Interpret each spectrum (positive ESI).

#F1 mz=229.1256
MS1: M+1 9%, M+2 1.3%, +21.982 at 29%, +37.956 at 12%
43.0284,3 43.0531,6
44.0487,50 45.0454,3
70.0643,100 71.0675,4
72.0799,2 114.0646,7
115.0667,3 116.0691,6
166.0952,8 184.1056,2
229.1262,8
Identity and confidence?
Ion C9H17N4O3+, likely [M+H]+ of C9H16N4O3; structure open. Likely class: Carboxylic acids and derivatives. Retention time: 76 s. Collision energy 20.
Chance of each structure for C9H16N4O3 [M+H]+: 23% CC1NC(=NCCCC(N)C(=O)O)N=C1O; 5% CN1CC(=O)NC1=NCCCC(N)C(=O)O (in silico); 4% CC1N=C(NC(CCCN)C(=O)O)NC1=O; 68% other
Peak assignments: 43.0531 C3H7+ (loss of C6H10N4O3); 44.0487 C2H6N+ (loss of C7H11N3O3); 70.0643 C4H8N+ (loss of C5H9N3O3); 114.0646 C4H8N3O+ (loss of C5H9NO2); 116.0691 C5H10NO2+ (loss of C4H7N3O); 166.0952 C8H12N3O+ (loss of CH5NO2); 229.1262 C9H17N4O3+ precursor

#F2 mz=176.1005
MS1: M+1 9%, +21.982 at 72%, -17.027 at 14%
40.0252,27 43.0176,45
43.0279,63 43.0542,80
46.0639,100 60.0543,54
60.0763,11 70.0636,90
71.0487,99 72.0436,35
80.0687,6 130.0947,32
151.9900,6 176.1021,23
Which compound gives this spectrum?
Ion C6H14N3O3+, likely [M+H]+ of C6H13N3O3; structure open. Retention time: 83 s. Collision energy 20.
Chance of each structure for C6H13N3O3 [M+H]+: 35% 5-Guanidino-2-hydroxypentanoic acid, N=C(N)NCCCC(O)C(=O)O; 65% other
Peak assignments: 43.0176 C2H3O+ (loss of C4H11N3O2); 43.0542 C3H7+ (loss of C3H7N3O3); 46.0639 C2H8N+ (loss of C4H6N2O3); 70.0636 C4H8N+ (loss of C2H6N2O3); 71.0487 C4H7O+ (loss of C2H7N3O2); 72.0436 C3H6NO+ (loss of C3H8N2O2); 176.1021 C6H14N3O3+ precursor

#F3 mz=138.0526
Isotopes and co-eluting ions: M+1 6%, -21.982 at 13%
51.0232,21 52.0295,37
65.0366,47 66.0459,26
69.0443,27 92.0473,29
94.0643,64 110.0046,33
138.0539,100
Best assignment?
Composition C7H8NO2+; not identified further. Retention time: 81 s. Collision energy 20.
Peak assignments: 51.0232 C4H3+ (loss of C3H5NO2); 65.0366 C5H5+ (loss of C2H3NO2); 92.0473 C6H6N+ (loss of CH2O2); 94.0643 C6H8N+ (loss of CO2); 138.0539 C7H8NO2+ precursor

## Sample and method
Sample origin: Homo sapiens
Acquired on: Bruker TIMS tof MS
Material: urine
Extract: untreated raw urine
This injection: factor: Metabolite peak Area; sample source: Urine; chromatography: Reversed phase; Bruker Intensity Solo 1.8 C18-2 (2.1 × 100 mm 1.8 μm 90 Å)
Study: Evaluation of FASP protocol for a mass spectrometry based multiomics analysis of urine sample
